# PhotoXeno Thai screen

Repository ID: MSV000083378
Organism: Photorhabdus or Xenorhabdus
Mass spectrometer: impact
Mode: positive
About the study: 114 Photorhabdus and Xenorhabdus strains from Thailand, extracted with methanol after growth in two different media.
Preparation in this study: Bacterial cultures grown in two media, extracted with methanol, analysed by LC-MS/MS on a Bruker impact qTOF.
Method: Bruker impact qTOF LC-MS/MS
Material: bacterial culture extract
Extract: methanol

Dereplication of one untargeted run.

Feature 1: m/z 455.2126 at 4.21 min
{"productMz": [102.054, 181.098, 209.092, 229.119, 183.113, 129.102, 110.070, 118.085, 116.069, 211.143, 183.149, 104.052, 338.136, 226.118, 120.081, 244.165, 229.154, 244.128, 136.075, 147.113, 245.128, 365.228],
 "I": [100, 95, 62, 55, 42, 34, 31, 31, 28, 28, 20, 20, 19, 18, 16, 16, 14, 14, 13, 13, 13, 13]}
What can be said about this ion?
The ion is C20H31N4O8+.
Annotated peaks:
- 102.054 = C4H8NO2+
- 110.070 = C5H8N3+
- 116.069 = C5H10NO2+
- 118.085 = C5H12NO2+
- 129.102 = C6H13N2O+
- 136.075 = C8H10NO+
- 147.113 = C6H15N2O2+
- 181.098 = C9H13N2O2+
- 183.113 = C9H15N2O2+
- 183.149 = C10H19N2O+
- 209.092 = C10H13N2O3+
- 211.143 = C11H19N2O2+
- 226.118 = C10H16N3O3+
- 229.154 = C11H21N2O3+
- 244.128 = C10H18N3O4+
- 244.165 = C11H22N3O3+
- 245.128 = C14H17N2O2+

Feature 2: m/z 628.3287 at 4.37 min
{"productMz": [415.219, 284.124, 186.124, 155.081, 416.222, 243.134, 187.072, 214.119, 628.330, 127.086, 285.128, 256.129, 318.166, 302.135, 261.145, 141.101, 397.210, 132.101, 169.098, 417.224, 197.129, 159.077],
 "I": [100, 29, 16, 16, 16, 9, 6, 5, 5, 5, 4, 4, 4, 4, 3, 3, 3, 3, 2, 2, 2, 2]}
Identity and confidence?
Ion C27H46N7O10+, likely [M+H]+ of C27H45N7O10; structure open.
Chance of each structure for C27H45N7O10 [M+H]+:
- CCC(C)C(NC(=O)C(CCC(=O)O)NC(=O)CNC(=O)C1CCCN1C(=O)C(NC(=O)C(N)CC(N)=O)C(C)C)C(=O)O (in silico) 8%
- CC(C)CC(NC(=O)C(CCC(=O)O)NC(=O)CNC(=O)C1CCCN1C(=O)C(NC(=O)C(N)CC(N)=O)C(C)C)C(=O)O (in silico) 3%
- none of these 89%
Annotated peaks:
- 127.086 = C6H11N2O+
- 155.081 = C7H11N2O2+
- 186.124 = C8H16N3O2+
- 628.330 = precursor

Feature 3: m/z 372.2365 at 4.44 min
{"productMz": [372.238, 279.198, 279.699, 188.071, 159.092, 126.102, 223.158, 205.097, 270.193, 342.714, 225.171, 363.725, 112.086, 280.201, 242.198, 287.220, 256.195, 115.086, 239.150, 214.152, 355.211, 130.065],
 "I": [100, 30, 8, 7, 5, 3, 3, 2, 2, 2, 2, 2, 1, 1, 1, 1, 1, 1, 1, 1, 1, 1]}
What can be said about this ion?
Unassigned.

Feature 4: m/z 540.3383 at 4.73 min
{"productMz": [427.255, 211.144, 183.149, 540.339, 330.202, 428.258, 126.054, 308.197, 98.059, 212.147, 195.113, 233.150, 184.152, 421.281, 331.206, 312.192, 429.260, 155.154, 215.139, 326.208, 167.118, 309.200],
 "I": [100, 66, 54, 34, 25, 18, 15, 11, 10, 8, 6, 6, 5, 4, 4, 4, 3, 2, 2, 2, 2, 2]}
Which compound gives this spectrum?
Ion C26H46N5O7+, likely [M+H]+ of C26H45N5O7; structure open. Likely class: Polypeptides.
Chance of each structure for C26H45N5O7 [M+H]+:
- CCC(C)C(N)C(=O)N1CCCC1C(=O)N1CCCC1C(=O)NC(CC(C)C)C(=O)NC(C(=O)O)C(C)O 46%
- CCC(C)C(N)C(=O)N1CCCC1C(=O)N1CCCC1C(=O)NC(C(=O)NC(C(=O)O)C(C)O)C(C)CC (in silico) 4%
- CC(C)CC(N)C(=O)N1CCCC1C(=O)N1CCCC1C(=O)NC(CC(C)C)C(=O)NC(C(=O)O)C(C)O (in silico) 3%
- none of these 47%
Annotated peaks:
- 98.059 = C5H8NO+
- 126.054 = C6H8NO2+
- 183.149 = C10H19N2O+
- 195.113 = C10H15N2O2+
- 211.144 = C11H19N2O2+
- 308.197 = C16H26N3O3+
- 540.339 = precursor

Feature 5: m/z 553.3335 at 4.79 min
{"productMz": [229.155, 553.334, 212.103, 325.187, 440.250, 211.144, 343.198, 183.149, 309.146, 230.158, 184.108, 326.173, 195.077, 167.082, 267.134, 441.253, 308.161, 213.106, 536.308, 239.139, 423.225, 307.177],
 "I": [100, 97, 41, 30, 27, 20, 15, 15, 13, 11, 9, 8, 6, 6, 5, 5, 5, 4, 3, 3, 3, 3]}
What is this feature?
Ion C26H45N6O7+, likely [M+H]+ of C26H44N6O7; structure open.
Annotated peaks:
- 167.082 = C8H11N2O2+
- 183.149 = C10H19N2O+
- 195.077 = C9H11N2O3+
- 211.144 = C11H19N2O2+
- 308.161 = C15H22N3O4+
- 309.146 = C15H21N2O5+
- 325.187 = C15H25N4O4+
- 326.173 = C15H24N3O5+
- 553.334 = precursor

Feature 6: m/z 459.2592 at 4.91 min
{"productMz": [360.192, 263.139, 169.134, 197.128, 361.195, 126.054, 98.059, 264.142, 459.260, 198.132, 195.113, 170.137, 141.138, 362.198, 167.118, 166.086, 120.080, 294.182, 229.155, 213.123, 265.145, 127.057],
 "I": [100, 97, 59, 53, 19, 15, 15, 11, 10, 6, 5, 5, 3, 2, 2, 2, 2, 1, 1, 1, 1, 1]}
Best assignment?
Ion C24H35N4O5+, likely [M+H]+ of C24H34N4O5; structure open. Likely class: Polypeptides.
Chance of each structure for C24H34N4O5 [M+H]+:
- CC(C)C(N)C(=O)N1CCCC1C(=O)N1CCCC1C(=O)NC(Cc1ccccc1)C(=O)O (in silico) 23%
- none of these 77%
Annotated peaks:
- 98.059 = C5H8NO+
- 126.054 = C6H8NO2+
- 169.134 = C9H17N2O+
- 195.113 = C10H15N2O2+
- 197.128 = C10H17N2O2+
- 360.192 = C19H26N3O4+
- 459.260 = precursor

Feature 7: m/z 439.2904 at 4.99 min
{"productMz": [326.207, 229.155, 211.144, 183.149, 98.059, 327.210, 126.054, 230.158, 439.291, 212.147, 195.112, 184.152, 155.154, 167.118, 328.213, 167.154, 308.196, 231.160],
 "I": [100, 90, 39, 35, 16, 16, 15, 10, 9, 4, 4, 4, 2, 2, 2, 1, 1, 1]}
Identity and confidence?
Ion C22H39N4O5+, likely [M+H]+ of C22H38N4O5; structure open. Likely class: Polypeptides.
Chance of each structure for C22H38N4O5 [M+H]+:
- CC(C)CC(N)C(=O)N1CCCC1C(=O)N1CCCC1C(=O)NC(CC(C)C)C(=O)O 9%
- CCC(C)C(N)C(=O)N1CCCC1C(=O)N1CCCC1C(=O)NC(CC(C)C)C(=O)O (in silico) 7%
- CCC(C)C(NC(=O)C1CCCN1C(=O)C1CCCN1C(=O)C(N)CC(C)C)C(=O)O (in silico) 4%
- CCC(C)C(N)C(=O)N1CCCC1C(=O)N1CCCC1C(=O)NC(C(=O)O)C(C)CC (in silico) 4%
- none of these 76%
Annotated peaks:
- 98.059 = C5H8NO+
- 126.054 = C6H8NO2+
- 183.149 = C10H19N2O+
- 211.144 = C11H19N2O2+
- 229.155 = C11H21N2O3+
- 439.291 = precursor

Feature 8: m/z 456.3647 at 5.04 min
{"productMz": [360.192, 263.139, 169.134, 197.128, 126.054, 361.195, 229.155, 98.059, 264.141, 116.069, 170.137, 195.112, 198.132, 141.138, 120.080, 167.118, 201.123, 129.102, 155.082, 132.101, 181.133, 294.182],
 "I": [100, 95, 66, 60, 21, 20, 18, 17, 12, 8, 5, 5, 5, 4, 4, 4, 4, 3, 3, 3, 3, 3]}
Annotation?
No annotation.

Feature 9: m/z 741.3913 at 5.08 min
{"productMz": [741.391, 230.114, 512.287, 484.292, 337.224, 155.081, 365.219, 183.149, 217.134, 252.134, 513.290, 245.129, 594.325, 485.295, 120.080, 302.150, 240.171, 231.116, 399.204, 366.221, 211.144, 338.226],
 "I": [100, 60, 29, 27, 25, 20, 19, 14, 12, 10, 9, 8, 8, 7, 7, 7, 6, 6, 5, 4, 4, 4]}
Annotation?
Ion C36H53N8O9+, likely [M+H]+ of C36H52N8O9; structure open.
Chance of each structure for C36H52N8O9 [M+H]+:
- CCC(C)C(NC(=O)C1CCCN1C(=O)CNC(=O)C1CCCN1C(=O)C(N)Cc1ccccc1)C(=O)N1CCCC1C(=O)NC(CC(N)=O)C(=O)O 48%
- none of these 52%
Annotated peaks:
- 155.081 = C7H11N2O2+
- 183.149 = C10H19N2O+
- 211.144 = C11H19N2O2+
- 217.134 = C13H17N2O+
- 741.391 = precursor

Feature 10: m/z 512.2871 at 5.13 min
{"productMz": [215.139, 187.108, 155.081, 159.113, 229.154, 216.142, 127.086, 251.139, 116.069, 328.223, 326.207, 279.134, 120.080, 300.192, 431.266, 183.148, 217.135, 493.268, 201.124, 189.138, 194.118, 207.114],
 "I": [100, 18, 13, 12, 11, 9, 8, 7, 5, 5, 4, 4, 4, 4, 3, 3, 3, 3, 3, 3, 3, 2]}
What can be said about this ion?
No annotation.

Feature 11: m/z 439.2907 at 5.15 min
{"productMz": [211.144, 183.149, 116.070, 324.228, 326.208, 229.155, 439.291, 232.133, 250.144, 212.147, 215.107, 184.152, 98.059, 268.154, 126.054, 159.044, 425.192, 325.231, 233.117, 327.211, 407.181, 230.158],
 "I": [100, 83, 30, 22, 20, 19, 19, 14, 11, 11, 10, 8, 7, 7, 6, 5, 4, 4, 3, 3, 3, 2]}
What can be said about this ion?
Ion C22H39N4O5+, likely [M+H]+ of C22H38N4O5; structure open. Likely class: Polypeptides.
Chance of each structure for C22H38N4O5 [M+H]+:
- CC(C)CC(N)C(=O)N1CCCC1C(=O)NC(CC(C)C)C(=O)N1CCCC1C(=O)O (in silico) 7%
- CCC(C)C(N)C(=O)N1CCCC1C(=O)NC(CC(C)C)C(=O)N1CCCC1C(=O)O (in silico) 4%
- CCC(C)C(NC(=O)C1CCCN1C(=O)C(N)CC(C)C)C(=O)N1CCCC1C(=O)O (in silico) 3%
- none of these 86%
Annotated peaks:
- 98.059 = C5H8NO+
- 116.070 = C5H10NO2+
- 126.054 = C6H8NO2+
- 159.044 = C10H7O2+
- 183.149 = C10H19N2O+
- 211.144 = C11H19N2O2+
- 215.107 = C14H15O2+
- 232.133 = C14H18NO2+
- 250.144 = C14H20NO3+
- 268.154 = C14H22NO4+
- 324.228 = C17H30N3O3+
- 439.291 = precursor

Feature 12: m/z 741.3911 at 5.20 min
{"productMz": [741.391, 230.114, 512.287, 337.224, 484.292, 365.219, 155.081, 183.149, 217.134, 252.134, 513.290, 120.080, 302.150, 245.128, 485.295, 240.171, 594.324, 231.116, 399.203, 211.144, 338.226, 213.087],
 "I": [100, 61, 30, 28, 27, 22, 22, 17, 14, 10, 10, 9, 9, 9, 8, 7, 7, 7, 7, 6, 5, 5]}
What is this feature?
Ion C36H53N8O9+, likely [M+H]+ of C36H52N8O9; structure open.
Chance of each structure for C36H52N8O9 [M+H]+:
- CCC(C)C(NC(=O)C1CCCN1C(=O)CNC(=O)C1CCCN1C(=O)C(N)Cc1ccccc1)C(=O)N1CCCC1C(=O)NC(CC(N)=O)C(=O)O 48%
- none of these 52%
Annotated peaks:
- 155.081 = C7H11N2O2+
- 183.149 = C10H19N2O+
- 211.144 = C11H19N2O2+
- 217.134 = C13H17N2O+
- 741.391 = precursor

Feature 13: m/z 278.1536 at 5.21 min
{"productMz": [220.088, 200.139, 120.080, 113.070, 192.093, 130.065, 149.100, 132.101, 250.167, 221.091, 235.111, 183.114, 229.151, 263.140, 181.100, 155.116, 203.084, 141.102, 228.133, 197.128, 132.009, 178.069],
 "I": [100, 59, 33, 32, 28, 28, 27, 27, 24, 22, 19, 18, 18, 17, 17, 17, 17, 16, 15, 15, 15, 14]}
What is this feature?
No confident match or formula.

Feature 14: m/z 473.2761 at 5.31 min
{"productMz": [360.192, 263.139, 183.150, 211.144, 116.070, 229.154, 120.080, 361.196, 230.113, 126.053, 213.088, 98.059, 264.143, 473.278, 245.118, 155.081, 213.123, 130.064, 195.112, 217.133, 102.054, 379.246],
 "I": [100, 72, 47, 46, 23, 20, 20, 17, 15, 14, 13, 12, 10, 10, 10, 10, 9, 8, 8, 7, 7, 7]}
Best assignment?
Ion C25H37N4O5+, likely [M+H]+ of C25H36N4O5; structure open. Likely class: Polypeptides.
Chance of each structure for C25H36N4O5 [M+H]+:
- CCC(C)C(N)C(=O)N1CCCC1C(=O)N1CCCC1C(=O)NC(Cc1ccccc1)C(=O)O (in silico) 6%
- CC(C)CC(N)C(=O)N1CCCC1C(=O)N1CCCC1C(=O)NC(Cc1ccccc1)C(=O)O (in silico) 5%
- none of these 89%
Annotated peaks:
- 98.059 = C5H8NO+
- 102.054 = C4H8NO2+
- 116.070 = C5H10NO2+
- 126.053 = C6H8NO2+
- 130.064 = C9H8N+
- 155.081 = C7H11N2O2+
- 183.150 = C10H19N2O+
- 195.112 = C10H15N2O2+
- 211.144 = C11H19N2O2+
- 213.123 = C10H17N2O3+
- 217.133 = C13H17N2O+
- 229.154 = C11H21N2O3+
- 230.113 = C9H16N3O4+
- 245.118 = C15H17O3+
- 473.278 = precursor

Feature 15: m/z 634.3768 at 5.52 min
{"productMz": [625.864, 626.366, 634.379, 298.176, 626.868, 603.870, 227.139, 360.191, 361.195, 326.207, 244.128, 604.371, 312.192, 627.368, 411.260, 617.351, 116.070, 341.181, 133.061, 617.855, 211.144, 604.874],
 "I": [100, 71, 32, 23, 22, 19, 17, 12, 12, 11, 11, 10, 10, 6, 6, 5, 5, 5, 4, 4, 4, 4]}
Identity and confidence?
Unassigned.

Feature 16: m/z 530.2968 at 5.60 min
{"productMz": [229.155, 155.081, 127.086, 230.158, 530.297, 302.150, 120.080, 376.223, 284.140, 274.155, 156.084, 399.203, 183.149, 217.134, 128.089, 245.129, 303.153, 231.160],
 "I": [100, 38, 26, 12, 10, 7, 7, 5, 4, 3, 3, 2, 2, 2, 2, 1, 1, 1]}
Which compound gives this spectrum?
Ion C27H40N5O6+, likely [M+H]+ of C27H39N5O6; structure open. Likely class: Polypeptides.
Chance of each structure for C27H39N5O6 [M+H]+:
- CCC(C)C(NC(=O)C1CCCN1C(=O)C(Cc1ccccc1)NC(=O)C1CCCN1C(=O)CN)C(=O)O 49%
- CC(C)CC(NC(=O)C1CCCN1C(=O)C(Cc1ccccc1)NC(=O)C1CCCN1C(=O)CN)C(=O)O 21%
- none of these 30%
Annotated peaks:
- 127.086 = C6H11N2O+
- 155.081 = C7H11N2O2+
- 302.150 = C16H20N3O3+
- 530.297 = precursor

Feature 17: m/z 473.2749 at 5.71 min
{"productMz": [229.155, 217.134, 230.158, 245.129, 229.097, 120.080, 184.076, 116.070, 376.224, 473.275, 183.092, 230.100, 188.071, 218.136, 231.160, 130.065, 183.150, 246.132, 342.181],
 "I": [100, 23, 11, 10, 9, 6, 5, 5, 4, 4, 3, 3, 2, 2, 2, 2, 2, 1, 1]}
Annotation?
Ion C25H37N4O5+, likely [M+H]+ of C25H36N4O5; structure open. Likely class: Polypeptides.
Chance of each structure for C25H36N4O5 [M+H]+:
- CCC(C)C(NC(=O)C1CCCN1C(=O)C(Cc1ccccc1)NC(=O)C1CCCN1)C(=O)O (in silico) 19%
- CC(C)CC(NC(=O)C1CCCN1C(=O)C(Cc1ccccc1)NC(=O)C1CCCN1)C(=O)O (in silico) 3%
- none of these 78%
Annotated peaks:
- 116.070 = C5H10NO2+
- 184.076 = C12H10NO+
- 217.134 = C13H17N2O+
- 229.097 = C13H13N2O2+
- 473.275 = precursor

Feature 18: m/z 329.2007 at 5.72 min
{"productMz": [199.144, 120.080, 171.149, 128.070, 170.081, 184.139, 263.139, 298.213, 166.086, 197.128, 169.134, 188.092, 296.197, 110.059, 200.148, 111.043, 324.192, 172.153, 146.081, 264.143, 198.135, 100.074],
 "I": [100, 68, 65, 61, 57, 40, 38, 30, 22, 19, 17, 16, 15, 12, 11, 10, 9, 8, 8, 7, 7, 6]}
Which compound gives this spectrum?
No annotation.

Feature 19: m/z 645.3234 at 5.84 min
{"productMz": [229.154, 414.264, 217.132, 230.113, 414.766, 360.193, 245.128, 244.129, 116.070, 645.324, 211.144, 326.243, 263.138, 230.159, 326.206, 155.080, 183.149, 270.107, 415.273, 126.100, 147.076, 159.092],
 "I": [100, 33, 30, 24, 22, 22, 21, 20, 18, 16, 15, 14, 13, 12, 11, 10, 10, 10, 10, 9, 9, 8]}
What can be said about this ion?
Not annotated.

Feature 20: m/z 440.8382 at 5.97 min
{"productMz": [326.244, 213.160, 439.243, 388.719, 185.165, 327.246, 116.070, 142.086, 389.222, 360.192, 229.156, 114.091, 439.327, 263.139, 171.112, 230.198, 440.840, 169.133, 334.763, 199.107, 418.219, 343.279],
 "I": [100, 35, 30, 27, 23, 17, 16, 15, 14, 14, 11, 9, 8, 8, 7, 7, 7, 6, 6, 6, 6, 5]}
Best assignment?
No confident match or formula.

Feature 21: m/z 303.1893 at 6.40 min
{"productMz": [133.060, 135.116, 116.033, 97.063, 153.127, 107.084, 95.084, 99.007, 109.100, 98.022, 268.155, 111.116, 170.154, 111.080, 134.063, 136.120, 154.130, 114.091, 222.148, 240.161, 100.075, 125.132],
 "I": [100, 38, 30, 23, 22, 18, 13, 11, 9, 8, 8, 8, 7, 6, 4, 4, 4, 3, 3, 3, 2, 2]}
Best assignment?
Ion C14H27N2O5+, likely [M+H]+ of C14H26N2O5; structure open. Likely class: Carboxylic acids and derivatives.
Annotated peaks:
- 95.084 = C7H11+
- 97.063 = C6H9O+
- 98.022 = C4H4NO2+
- 99.007 = C4H3O3+
- 107.084 = C8H11+
- 109.100 = C8H13+
- 111.080 = C7H11O+
- 111.116 = C8H15+
- 116.033 = C4H6NO3+
- 133.060 = C4H9N2O3+
- 135.116 = C10H15+
- 153.127 = C10H17O+
- 170.154 = C10H20NO+
- 268.155 = C14H22NO4+

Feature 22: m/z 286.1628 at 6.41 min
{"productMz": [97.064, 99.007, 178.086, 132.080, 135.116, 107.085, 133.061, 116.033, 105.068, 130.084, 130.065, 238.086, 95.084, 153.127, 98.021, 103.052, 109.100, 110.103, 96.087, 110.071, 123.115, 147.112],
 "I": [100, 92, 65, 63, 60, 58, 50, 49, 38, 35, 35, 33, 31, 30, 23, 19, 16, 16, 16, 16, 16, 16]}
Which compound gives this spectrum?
The ion is C14H24NO5+. Another ion of the same compound would help confirm this.
Annotated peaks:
- 95.084 = C7H11+
- 97.064 = C6H9O+
- 98.021 = C4H4NO2+
- 99.007 = C4H3O3+
- 103.052 = C8H7+
- 105.068 = C8H9+
- 107.085 = C8H11+
- 109.100 = C8H13+
- 116.033 = C4H6NO3+
- 123.115 = C9H15+
- 130.065 = C9H8N+
- 130.084 = C6H12NO2+
- 132.080 = C9H10N+
- 135.116 = C10H15+
- 153.127 = C10H17O+

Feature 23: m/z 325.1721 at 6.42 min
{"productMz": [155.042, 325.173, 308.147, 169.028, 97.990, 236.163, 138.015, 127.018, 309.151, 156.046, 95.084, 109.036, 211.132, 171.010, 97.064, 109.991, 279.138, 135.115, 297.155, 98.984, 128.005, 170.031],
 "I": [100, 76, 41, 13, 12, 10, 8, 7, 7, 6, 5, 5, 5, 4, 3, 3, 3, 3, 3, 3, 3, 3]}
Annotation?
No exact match. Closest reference: 3-hydroxylauroyl asparagine, CCCCCCCCCC(O)CC(=O)NC(CC(N)=O)C(=O)O ([M+Na]+ 353.2047), shifted by -28.0313 (-C2H4). 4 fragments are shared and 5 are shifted. That gives C14H26N2O5 ([M+Na]+). The link is tentative.
Annotated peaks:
- 109.036 = C3H6N2NaO+
- 138.015 = C4H5NNaO3+
- 155.042 = C4H8N2NaO3+
- 308.147 = C14H23NNaO5+
- 325.173 = precursor

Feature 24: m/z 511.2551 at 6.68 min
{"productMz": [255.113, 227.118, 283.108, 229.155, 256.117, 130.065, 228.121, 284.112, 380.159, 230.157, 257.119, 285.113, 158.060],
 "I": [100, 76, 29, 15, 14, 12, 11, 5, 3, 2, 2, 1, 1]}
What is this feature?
Ion C27H35N4O6+, likely [M+H]+ of C27H34N4O6; structure open.
Annotated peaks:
- 130.065 = C9H8N+
- 227.118 = C14H15N2O+
- 283.108 = C16H15N2O3+

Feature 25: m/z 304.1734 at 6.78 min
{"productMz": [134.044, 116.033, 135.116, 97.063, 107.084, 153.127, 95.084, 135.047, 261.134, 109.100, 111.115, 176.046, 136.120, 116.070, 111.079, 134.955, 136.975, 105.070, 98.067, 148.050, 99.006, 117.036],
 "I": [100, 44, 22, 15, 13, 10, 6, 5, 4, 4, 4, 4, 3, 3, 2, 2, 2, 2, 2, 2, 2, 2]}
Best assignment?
Ion C14H26NO6+, likely [M+H]+ of C14H25NO6; structure open. Likely class: Carboxylic acids and derivatives.
Chance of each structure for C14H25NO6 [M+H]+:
- 3-hydroxydecanoyl aspartic acid, CCCCCCCC(O)CC(=O)NC(CC(=O)O)C(=O)O (in silico) 15%
- none of these 85%
Annotated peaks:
- 95.084 = C7H11+
- 97.063 = C6H9O+
- 107.084 = C8H11+
- 109.100 = C8H13+
- 111.115 = C8H15+
- 116.033 = C4H6NO3+
- 134.044 = C4H8NO4+
- 135.116 = C10H15+
- 153.127 = C10H17O+
- 261.134 = C12H21O6+
